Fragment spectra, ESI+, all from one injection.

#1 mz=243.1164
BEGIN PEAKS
> 91.054:3 (C7H7+)
> 114.956:1
> 115.054:2
> 165.069:79 (C13H9+ (loss of C6H6))
> 178.959:1
> 202.077:1
> 215.084:3 (C17H11+ (loss of C2H4))
> 228.093:14 (C18H12+•)
> 241.101:1
> 243.116:100 (C19H15+ precursor)
END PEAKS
The ion is C19H15+. Likely class: Triphenyl compounds. RT = 406 s

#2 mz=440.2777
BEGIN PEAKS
> 57.070:5 (C4H9+)
> 60.081:13 (C3H10N+)
> 71.073:2
> 71.086:3
> 86.096:42 (C5H12N+)
> 104.107:91 (C5H14NO+)
> 125.000:19 (C2H6O4P+)
> 127.948:2
> 184.073:91 (C5H15NO4P+)
> 246.898:1
> 257.211:5 (C15H29O3+)
> 258.251:1
> 378.756:1
> 422.268:5
> 440.277:100 (C20H43NO7P+ precursor)
END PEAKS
LPC 12:0, C20H42NO7P, [M+H]+; lysophosphatidylcholine by its class-specific fragments. Branching and the place of the chain on the backbone are not determined. RT = 377 s

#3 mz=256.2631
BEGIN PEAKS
> 55.054:36 (C4H7+)
> 57.070:18 (C4H9+)
> 67.054:52 (C5H7+)
> 69.070:75 (C5H9+)
> 71.085:6 (C5H11+)
> 79.054:10 (C6H7+)
> 81.070:70 (C6H9+)
> 83.085:47 (C6H11+)
> 85.065:7 (C5H9O+)
> 93.070:15 (C7H9+)
> 95.085:100 (C7H11+)
> 97.065:6 (C6H9O+)
> 97.101:59 (C7H13+)
> 99.080:6 (C6H11O+)
> 105.070:6
> 107.085:11 (C8H11+)
> 109.101:46 (C8H13+)
> 111.116:22 (C8H15+)
> 119.085:10
> 121.101:23 (C9H13+)
> 123.116:20 (C9H15+)
> 125.096:8 (C8H13O+)
> 125.132:6 (C9H17+)
> 133.101:14
> 135.117:11 (C10H15+)
> 137.096:8
> 137.132:14 (C10H17+)
> 139.111:15 (C9H15O+)
> 147.116:11
> 151.111:7
> 161.132:8
> 165.127:8
> 203.179:44
> 221.189:34
> 239.200:16
> 256.263:50 (C16H34NO+ precursor)
END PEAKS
The ion is C16H34NO+. RT = 394 s

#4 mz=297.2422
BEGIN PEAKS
> 55.054:13 (C4H7+)
> 57.070:18 (C4H9+)
> 67.054:27 (C5H7+)
> 69.033:7 (C4H5O+)
> 69.070:17 (C5H9+)
> 71.085:44 (C5H11+)
> 79.054:14 (C6H7+)
> 81.070:43 (C6H9+)
> 83.085:17 (C6H11+)
> 85.101:23 (C6H13+)
> 91.054:9 (C7H7+)
> 93.070:11 (C7H9+)
> 95.085:40 (C7H11+)
> 97.101:8 (C7H13+)
> 99.080:31 (C6H11O+)
> 105.070:8 (C8H9+)
> 107.085:11 (C8H11+)
> 109.101:13 (C8H13+)
> 113.096:23 (C7H13O+)
> 121.101:9 (C9H13+)
> 123.117:8 (C9H15+)
> 133.064:10 (C9H9O+)
> 133.101:16 (C10H13+)
> 135.117:10 (C10H15+)
> 147.116:12 (C11H15+)
> 149.133:11 (C11H17+)
> 163.147:7 (C12H19+)
> 181.158:7 (C12H21O+)
> 256.263:73
> 258.817:6
> 261.221:15 (C18H29O+ (loss of 2 H2O))
> 279.231:100 (C18H31O2+ (loss of H2O))
> 283.092:8
> 297.241:21 (C18H33O3+ precursor)
END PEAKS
The ion is C18H33O3+. RT = 400 s

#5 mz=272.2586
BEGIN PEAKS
> 55.054:9 (C4H7+)
> 55.959:1
> 56.050:11 (C3H6N+)
> 57.034:1 (C3H5O+)
> 57.070:5 (C4H9+)
> 58.029:2 (C2H4NO+)
> 60.044:2 (C2H6NO+)
> 67.054:7 (C5H7+)
> 68.049:2 (C4H6N+)
> 69.070:8 (C5H9+)
> 71.086:3 (C5H11+)
> 79.054:4 (C6H7+)
> 81.070:7 (C6H9+)
> 82.065:4 (C5H8N+)
> 83.049:2 (C5H7O+)
> 83.086:8 (C6H11+)
> 86.060:2 (C4H8NO+)
> 93.070:5 (C7H9+)
> 95.085:5 (C7H11+)
> 97.101:3 (C7H13+)
> 109.101:4 (C8H13+)
> 121.101:2 (C9H13+)
> 126.034:1
> 183.174:3
> 224.237:12 (C15H30N+ (loss of CH4O2))
> 236.237:7 (C16H30N+ (loss of 2 H2O))
> 237.220:2
> 254.247:100 (C16H32NO+ (loss of H2O))
> 272.258:5 (C16H34NO2+ precursor)
END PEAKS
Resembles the [M+H]+ spectrum of SPB 17:1;O2 (m/z 286.2741); the precursor differs by -CH2. So [M+H]+ of C16H33NO2. Reads as one CH2 fewer (demethylated form or lower homolog). Treat the relationship as a lead only. RT = 380 s

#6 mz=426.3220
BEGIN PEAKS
> 81.070:8 (C6H9+)
> 91.054:3 (C7H7+)
> 93.070:6 (C7H9+)
> 95.086:8 (C7H11+)
> 101.060:4 (C5H9O2+ (piece *C(C)CCC(=O)O))
> 105.070:9 (C8H9+)
> 107.085:9 (C8H11+)
> 109.101:4 (C8H13+)
> 119.085:9 (C9H11+)
> 121.101:4 (C9H13+)
> 131.086:5 (C10H11+)
> 133.101:7 (C10H13+)
> 135.117:3
> 145.101:10 (C11H13+)
> 147.117:7 (C11H15+)
> 157.101:4 (C12H13+)
> 159.117:10 (C12H15+)
> 161.132:4 (C12H17+)
> 171.116:5 (C13H15+)
> 173.132:4 (C13H17+)
> 185.132:7 (C14H17+)
> 199.148:7 (C15H19+)
> 209.133:3
> 213.164:12 (C16H21+)
> 227.143:4 (C16H19O+)
> 227.180:6 (C17H23+)
> 239.180:4
> 241.195:4
> 245.153:7
> 254.203:5
> 319.243:4
> 337.254:6
> 355.263:100 (C24H35O2+ (loss of H9NO3))
> 373.273:65 (C24H37O3+ (loss of 2 H2O + NH3))
> 391.284:11
> 426.322:45 (C24H44NO5+ precursor)
END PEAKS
[M+NH4]+ of cholic acid (C24H40O5); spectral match. CC(CCC(=O)O)C1CCC2C3C(O)CC4CC(O)CCC4(C)C3CC(O)C12C. Belongs to Lipids and lipid-like molecules / Steroids and steroid derivatives. RT = 366 s

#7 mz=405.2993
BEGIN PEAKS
> 55.054:8 (C4H7+)
> 57.070:5 (C4H9+)
> 67.054:12 (C5H7+)
> 79.054:6 (C6H7+)
> 81.070:20 (C6H9+)
> 91.054:7 (C7H7+)
> 93.070:10 (C7H9+)
> 95.085:17 (C7H11+)
> 105.070:27 (C8H9+)
> 107.085:15 (C8H11+)
> 109.064:6 (C7H9O+)
> 109.101:10 (C8H13+)
> 115.075:9 (C6H11O2+)
> 117.069:6 (C9H9+)
> 119.085:13 (C9H11+)
> 121.101:8 (C9H13+)
> 131.085:9 (C10H11+)
> 133.101:22 (C10H13+)
> 135.116:9 (C10H15+)
> 145.101:15 (C11H13+)
> 147.116:15 (C11H15+)
> 149.132:6 (C11H17+)
> 157.101:8 (C12H13+)
> 159.116:36 (C12H15+)
> 161.132:17 (C12H17+)
> 173.132:15 (C13H17+)
> 177.127:6 (C12H17O+)
> 185.132:6 (C14H17+)
> 199.147:10 (C15H19+)
> 213.163:8 (C16H21+)
> 319.242:6 (C24H31+ (loss of CH10O4))
> 337.251:10 (C24H33O+ (loss of CH8O3))
> 355.260:10
> 369.277:52 (C25H37O2+ (loss of 2 H2O))
> 387.288:100 (C25H39O3+ (loss of H2O))
> 405.299:95 (C25H41O4+ precursor)
END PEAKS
[M+H]+ of C25H40O4: COC(=O)CCC(C)C1CCC2C3CC(=O)C4CC(O)CCC4(C)C3CCC12C, or an isomer much like it. Likely class: Steroids and steroid derivatives. RT = 406 s.
Candidates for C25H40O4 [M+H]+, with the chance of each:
COC(=O)CCC(C)C1CCC2C3CC(=O)C4CC(O)CCC4(C)C3CCC12C: 0.18
COC(=O)CCC(C)C1CCC2C3C(=O)CC4CC(O)CCC4(C)C3CCC12C: 0.11
COC(=O)CCC(C)C1CCC2C3CCC4CC(O)CCC4(C)C34OC4CC12C: 0.06
COC(=O)CCC(C)C1CCC2C3CCC4COC(=O)CCC4(C)C3CCC12C: 0.03
COC(=O)CCC(C)C1CCC2C3CCC4CC(=O)CCC4(C)C3CC(O)C12C: 0.03
not listed: 0.59

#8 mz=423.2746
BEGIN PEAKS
> 50.059:3
> 55.055:4 (C4H7+)
> 57.070:4 (C4H9+)
> 60.976:4
> 67.054:6 (C5H7+)
> 79.054:4 (C6H7+)
> 81.070:10 (C6H9+)
> 93.070:18 (C7H9+)
> 95.086:19 (C7H11+)
> 101.060:4 (C5H9O2+)
> 105.070:13 (C8H9+)
> 107.085:11 (C8H11+)
> 109.102:4 (C8H13+)
> 119.086:7 (C9H11+)
> 121.101:7 (C9H13+)
> 131.084:5
> 133.101:6 (C10H13+)
> 145.101:12 (C11H13+)
> 147.117:7 (C11H15+)
> 157.102:5 (C12H13+)
> 159.117:6 (C12H15+)
> 171.118:7
> 199.149:5 (C15H19+)
> 323.236:7 (C23H31O+)
> 341.247:9 (C23H33O2+ (loss of CH6O4))
> 351.232:7
> 369.239:7
> 387.252:5 (C24H35O4+ (loss of 2 H2O))
> 393.442:5
> 405.264:59 (C24H37O5+ (loss of H2O))
> 423.274:100 (C24H39O6+ precursor)
END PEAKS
Likely formula C24H38O6 ([M+H]+, ion C24H39O6+). RT = 354 s

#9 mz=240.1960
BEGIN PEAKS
> 55.054:15 (C4H7+)
> 57.034:10 (C3H5O+)
> 62.897:5
> 67.054:55 (C5H7+)
> 69.060:6
> 69.070:9 (C5H9+)
> 79.054:16 (C6H7+)
> 81.070:75 (C6H9+)
> 83.085:13 (C6H11+)
> 91.054:6 (C7H7+)
> 93.070:23 (C7H9+)
> 95.085:100 (C7H11+)
> 97.101:10 (C7H13+)
> 107.086:16 (C8H11+)
> 109.101:31 (C8H13+)
> 121.032:7
> 121.101:36 (C9H13+)
> 127.960:8
> 131.086:8 (C10H11+)
> 135.116:14 (C10H15+)
> 153.892:6
> 177.164:13 (C13H21+ (loss of CH5NO2))
> 187.148:22 (C14H19+ (loss of 2 H2O + NH3))
> 192.136:6
> 223.169:33 (C14H23O2+ (loss of NH3))
> 240.196:22 (C14H26NO2+ precursor)
END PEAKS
The ion is C14H26NO2+. RT = 358 s

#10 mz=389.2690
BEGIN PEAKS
> 50.014:5 (C4H2+•)
> 56.057:6
> 69.069:6 (C5H9+)
> 81.070:13 (C6H9+)
> 93.070:14 (C7H9+)
> 95.085:14 (C7H11+)
> 107.086:17 (C8H11+)
> 109.101:8 (C8H13+)
> 119.086:10 (C9H11+)
> 121.101:8 (C9H13+)
> 133.101:13 (C10H13+)
> 135.116:14 (C10H15+)
> 147.117:10 (C11H15+)
> 157.065:7 (C11H9O+)
> 157.101:11 (C12H13+)
> 159.117:19 (C12H15+)
> 175.112:8 (C12H15O+)
> 183.116:9 (C14H15+)
> 188.894:7
> 189.128:7 (C13H17O+)
> 197.132:10 (C15H17+)
> 353.247:29 (C24H33O2+ (loss of 2 H2O))
> 371.258:32 (C24H35O3+ (loss of H2O))
> 378.392:8
> 389.268:100 (C24H37O4+ precursor)
END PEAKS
The ion is C24H37O4+. Likely class: Steroids and steroid derivatives. RT = 358 s

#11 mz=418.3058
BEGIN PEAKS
> 56.962:1
> 67.054:2
> 83.060:5 (C4H7N2+)
> 93.044:3
> 95.060:8 (C5H7N2+)
> 110.071:100 (C5H8N3+)
> 115.908:1
> 119.085:2
> 156.076:43 (C6H10N3O2+)
> 191.094:1
> 192.834:1
> 200.916:1
> 257.711:1
> 418.305:70 (C24H40N3O3+ precursor)
END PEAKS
Likely formula C24H39N3O3 ([M+H]+, ion C24H40N3O3+). Likely class: Carboxylic acids and derivatives. RT = 406 s

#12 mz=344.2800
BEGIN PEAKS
> 55.054:4
> 60.081:11 (C3H10N+)
> 85.028:100 (C4H5O2+)
> 125.077:4
> 335.060:5
> 344.279:54 (C19H38NO4+ precursor)
END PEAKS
The ion is C19H38NO4+. Likely class: Fatty Acyls. RT = 388 s

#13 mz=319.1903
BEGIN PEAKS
> 55.054:5 (C4H7+)
> 57.070:3
> 67.054:5 (C5H7+)
> 69.070:3
> 79.054:2
> 81.069:5 (C6H9+)
> 93.069:6 (C7H9+)
> 95.085:3
> 97.064:4
> 107.085:5 (C8H11+)
> 109.101:9 (C8H13+)
> 119.086:3
> 121.101:5 (C9H13+)
> 125.096:4
> 131.084:3
> 135.080:4
> 137.096:13 (C9H13O+)
> 149.096:11 (C10H13O+)
> 165.091:100 (C10H13O2+)
> 175.111:4 (C12H15O+)
> 177.090:10 (C11H13O2+)
> 179.106:2
> 189.091:9 (C12H13O2+)
> 191.106:7 (C12H15O2+)
> 203.106:32 (C13H15O2+)
> 205.121:4
> 217.123:4
> 264.318:3
> 273.147:5 (C17H21O3+ (loss of C2H6O))
> 273.182:3
> 283.169:17 (C19H23O2+ (loss of 2 H2O))
> 291.160:4
> 301.179:40 (C19H25O3+ (loss of H2O))
> 319.189:42 (C19H27O4+ precursor)
END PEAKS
The ion is C19H27O4+. RT = 392 s

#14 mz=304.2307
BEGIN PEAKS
> 55.054:9 (C4H7+)
> 57.070:13 (C4H9+)
> 61.011:22 (C2H5S+)
> 67.054:4 (C5H7+)
> 69.070:23 (C5H9+)
> 71.086:8 (C5H11+)
> 73.029:3
> 79.054:3
> 81.070:7 (C6H9+)
> 83.049:2
> 83.085:14 (C6H11+)
> 85.065:2
> 85.101:4
> 93.070:5 (C7H9+)
> 95.085:10 (C7H11+)
> 97.065:5 (C6H9O+)
> 97.101:10 (C7H13+)
> 107.085:7 (C8H11+)
> 109.101:8 (C8H13+)
> 111.080:4
> 111.117:5 (C8H15+)
> 113.060:4
> 115.075:2
> 121.101:8 (C9H13+)
> 125.096:4 (C8H13O+)
> 135.117:13 (C10H15+)
> 139.112:6 (C9H15O+)
> 149.132:3
> 153.127:3
> 157.122:2
> 191.179:20 (C14H23+)
> 199.151:3
> 209.190:11 (C14H25O+ (loss of C2H9NOS))
> 227.201:5 (C14H27O2+ (loss of C2H7NS))
> 287.204:100 (C16H31O2S+ (loss of NH3))
> 304.232:11 (C16H34NO2S+ precursor)
END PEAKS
The ion is C16H34NO2S+. RT = 385 s

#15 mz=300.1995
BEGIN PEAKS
> 55.055:15 (C4H7+)
> 57.070:6 (C4H9+)
> 67.054:26 (C5H7+)
> 69.070:25 (C5H9+)
> 79.054:53 (C6H7+)
> 81.070:36 (C6H9+)
> 83.049:9 (C5H7O+)
> 83.086:12 (C6H11+)
> 85.101:5 (C6H13+)
> 91.054:11 (C7H7+)
> 93.070:82 (C7H9+)
> 95.086:24 (C7H11+)
> 97.065:5 (C6H9O+)
> 105.070:8 (C8H9+)
> 107.085:43 (C8H11+)
> 109.101:12 (C8H13+)
> 119.086:7 (C9H11+)
> 121.065:11 (C8H9O+)
> 121.101:37 (C9H13+)
> 123.117:14 (C9H15+)
> 125.060:8 (C7H9O2+)
> 131.085:6 (C10H11+)
> 135.080:11 (C9H11O+)
> 135.117:7 (C10H15+)
> 139.075:13 (C8H11O2+)
> 145.101:5 (C11H13+)
> 149.096:7 (C10H13O+)
> 153.091:8 (C9H13O2+)
> 161.133:14 (C12H17+)
> 163.148:94 (C12H19+)
> 177.164:6 (C13H21+)
> 187.148:12 (C14H19+)
> 205.158:16 (C14H21O+ (loss of C2H9NOS))
> 223.169:15 (C14H23O2+ (loss of C2H7NS))
> 283.173:100 (C16H27O2S+ (loss of NH3))
> 300.199:23 (C16H30NO2S+ precursor)
END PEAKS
The ion is C16H30NO2S+. RT = 354 s

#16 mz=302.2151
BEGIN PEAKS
> 55.055:17 (C4H7+)
> 57.070:5 (C4H9+)
> 67.054:44 (C5H7+)
> 69.070:34 (C5H9+)
> 71.049:10 (C4H7O+)
> 71.085:5 (C5H11+)
> 79.054:11 (C6H7+)
> 81.070:76 (C6H9+)
> 83.049:6 (C5H7O+)
> 83.086:24 (C6H11+)
> 85.065:5 (C5H9O+)
> 91.054:9 (C7H7+)
> 93.070:11 (C7H9+)
> 95.086:75 (C7H11+)
> 97.101:17 (C7H13+)
> 105.070:11 (C8H9+)
> 107.085:13 (C8H11+)
> 109.101:48 (C8H13+)
> 111.117:5 (C8H15+)
> 119.086:19 (C9H11+)
> 121.101:12 (C9H13+)
> 123.080:7 (C8H11O+)
> 123.117:15 (C9H15+)
> 133.101:18 (C10H13+)
> 137.096:6 (C9H13O+)
> 147.117:13 (C11H15+)
> 161.133:7 (C12H17+)
> 163.148:9 (C12H19+)
> 165.164:100 (C12H21+)
> 189.164:74 (C14H21+)
> 207.174:58 (C14H23O+ (loss of C2H9NOS))
> 225.185:14 (C14H25O2+ (loss of C2H7NS))
> 241.235:5
> 269.170:4
> 285.188:84 (C16H29O2S+ (loss of NH3))
> 302.216:29 (C16H32NO2S+ precursor)
END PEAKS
Best ion formula, uncertain: C16H32NO2S+. RT = 372 s

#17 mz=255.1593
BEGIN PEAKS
> 55.018:4
> 55.054:17 (C4H7+)
> 57.070:41 (C4H9+)
> 67.054:9 (C5H7+)
> 69.070:18 (C5H9+)
> 71.085:11 (C5H11+)
> 81.070:13 (C6H9+)
> 83.085:24 (C6H11+)
> 85.101:7 (C6H13+)
> 93.070:10 (C7H9+)
> 95.085:22 (C7H11+)
> 97.065:6 (C6H9O+)
> 97.101:9 (C7H13+)
> 107.085:14 (C8H11+)
> 109.101:26 (C8H13+)
> 111.080:7 (C7H11O+)
> 115.075:5 (C6H11O2+)
> 121.101:10 (C9H13+)
> 125.096:11 (C8H13O+)
> 135.117:13 (C10H15+)
> 139.075:9 (C8H11O2+)
> 145.148:5
> 149.132:12 (C11H17+)
> 151.149:5 (C11H19+)
> 163.148:9 (C12H19+ (loss of C2H4O4))
> 167.143:9 (C11H19O+ (loss of C3H4O3))
> 191.142:5 (C13H19O+ (loss of CH2O2 + H2O))
> 193.158:7 (C13H21O+ (loss of CH2O3))
> 195.138:100 (C12H19O2+ (loss of C2H4O2))
> 219.211:10
> 237.148:20 (C14H21O3+ (loss of H2O))
> 255.158:20 (C14H23O4+ precursor)
END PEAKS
Best ion formula, uncertain: C14H23O4+. RT = 360 s

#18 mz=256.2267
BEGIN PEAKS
> 55.054:39 (C4H7+)
> 57.070:23 (C4H9+)
> 67.054:59 (C5H7+)
> 69.070:86 (C5H9+)
> 71.085:12 (C5H11+)
> 74.060:7
> 81.070:74 (C6H9+)
> 83.085:53 (C6H11+)
> 85.064:10 (C5H9O+)
> 88.075:18
> 89.060:8
> 91.054:7 (C7H7+)
> 93.070:14 (C7H9+)
> 95.085:100 (C7H11+)
> 97.101:47 (C7H13+)
> 102.091:7
> 107.085:19 (C8H11+)
> 109.101:46 (C8H13+)
> 111.117:20 (C8H15+)
> 119.085:6 (C9H11+)
> 121.101:29 (C9H13+)
> 123.116:20 (C9H15+)
> 125.096:8 (C8H13O+)
> 133.101:16 (C10H13+)
> 135.080:8 (C9H11O+)
> 137.132:12 (C10H17+)
> 139.112:13 (C9H15O+)
> 147.116:9
> 151.111:12
> 161.133:8 (C12H17+ (loss of C3H13NO2))
> 165.127:10
> 179.178:6 (C13H23+ (loss of C2H7NO2))
> 203.179:39 (C15H23+ (loss of 2 H2O + NH3))
> 221.189:34 (C15H25O+ (loss of H2O + NH3))
> 239.199:7
> 256.227:38 (C15H30NO2+ precursor)
END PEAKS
The ion is C15H30NO2+. RT = 398 s

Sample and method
Sample origin: Mus musculus
Instrument: Q Exactive
Data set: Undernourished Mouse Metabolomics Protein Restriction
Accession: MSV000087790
